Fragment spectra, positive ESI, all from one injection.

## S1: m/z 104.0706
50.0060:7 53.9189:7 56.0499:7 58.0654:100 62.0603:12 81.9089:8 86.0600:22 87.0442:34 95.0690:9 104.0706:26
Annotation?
Ion C4H10NO2+, likely [M+H]+ of C4H9NO2; structure open. Elutes at 325 s. Energy setting: 40.
Peak formulas, by exact mass: 56.0499: C3H6N+; 58.0654: C3H8N+; 62.0603: C2H8NO+; 86.0600: C4H8NO+; 87.0442: C4H7O2+; 104.0706: precursor

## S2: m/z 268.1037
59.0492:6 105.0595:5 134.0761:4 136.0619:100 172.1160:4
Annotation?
Composition C10H14N5O4+; not identified further. Elutes at 327 s. Energy setting: 40.
Peak formulas, by exact mass: 59.0492: C3H7O+; 136.0619: C5H6N5+
Chance of each structure for C10H13N5O4 [M+H]+: Adenosine, Nc1ncnc2c1ncn2C1OC(CO)C(O)C1O: 0.30; 2-(hydroxymethyl)-5-(2-imino-1H-purin-9-yl)oxolane-3,4-diol, N=c1nc2c(c[nH]1)ncn2C1OC(CO)C(O)C1O: 0.05; not listed: 0.65

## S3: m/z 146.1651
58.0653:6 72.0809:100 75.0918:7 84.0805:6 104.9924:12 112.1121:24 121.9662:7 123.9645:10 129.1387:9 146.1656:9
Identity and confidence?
spermidine, C7H19N3, [M+H]+, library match (level 2). SMILES NCCCCNCCCN. (Organic nitrogen compounds > Organonitrogen compounds). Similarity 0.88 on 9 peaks. Elutes at 335 s. Energy setting: 40.
Peak formulas, by exact mass: 58.0653: C3H8N+; 72.0809: C4H10N+ (piece *CCCCN); 75.0918: C3H11N2+; 129.1387: C7H17N2+; 146.1656: precursor

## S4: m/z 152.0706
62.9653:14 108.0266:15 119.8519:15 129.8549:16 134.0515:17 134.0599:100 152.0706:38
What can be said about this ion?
Ion C8H10NO2+, likely [M+H]+ of C8H9NO2; structure open. Elutes at 339 s. Energy setting: 40.
Peak formulas, by exact mass: 134.0599: C8H8NO+; 152.0706: precursor
Chance of each structure for C8H9NO2 [M+H]+: 2-Amino-3-methylbenzoic acid, Cc1cccc(C(=O)O)c1N: 0.18; N-Methylanthranilic Acid, CNc1ccccc1C(=O)O: 0.03; not listed: 0.79

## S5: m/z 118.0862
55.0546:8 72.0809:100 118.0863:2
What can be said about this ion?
Composition C5H12NO2+; not identified further. Likely class: Carboxylic acids and derivatives. Elutes at 345 s. Energy setting: 40.
Peak formulas, by exact mass: 55.0546: C4H7+; 72.0809: C4H10N+; 118.0863: precursor

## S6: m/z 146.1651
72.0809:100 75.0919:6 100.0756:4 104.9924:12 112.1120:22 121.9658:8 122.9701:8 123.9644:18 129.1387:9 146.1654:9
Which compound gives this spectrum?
spermidine, NCCCCNCCCN or a close isomer (C7H19N3, [M+H]+). Likely class: Organonitrogen compounds. Elutes at 347 s. Energy setting: 40.
Peak formulas, by exact mass: 72.0809: C4H10N+; 75.0919: C3H11N2+; 129.1387: C7H17N2+; 146.1654: precursor
Chance of each structure for C7H19N3 [M+H]+: spermidine, NCCCCNCCCN: 0.50; not listed: 0.50

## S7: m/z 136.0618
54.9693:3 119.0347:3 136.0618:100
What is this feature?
Composition C5H6N5+; not identified further. Elutes at 347 s. Energy setting: 40.
Peak formulas, by exact mass: 119.0347: C5H3N4+; 136.0618: precursor

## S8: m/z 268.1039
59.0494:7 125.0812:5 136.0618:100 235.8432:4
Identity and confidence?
Composition C10H14N5O4+; not identified further. Elutes at 351 s. Energy setting: 40.
Peak formulas, by exact mass: 59.0494: C3H7O+; 136.0618: C5H6N5+
Chance of each structure for C10H13N5O4 [M+H]+: Adenosine, Nc1ncnc2c1ncn2C1OC(CO)C(O)C1O: 0.30; 2-(hydroxymethyl)-5-(2-imino-1H-purin-9-yl)oxolane-3,4-diol, N=c1nc2c(c[nH]1)ncn2C1OC(CO)C(O)C1O: 0.06; not listed: 0.64

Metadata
Organism: Mus musculus
MS platform: Thermo Q Exactive Plus Orbitrap
Run details: treatment: untreated; material: bone marrow-derived macrophages; genotype: ApoE knockout; chromatography: HILIC; XBridge Amide (100 x 4.6mm, 3.5um)
Dataset: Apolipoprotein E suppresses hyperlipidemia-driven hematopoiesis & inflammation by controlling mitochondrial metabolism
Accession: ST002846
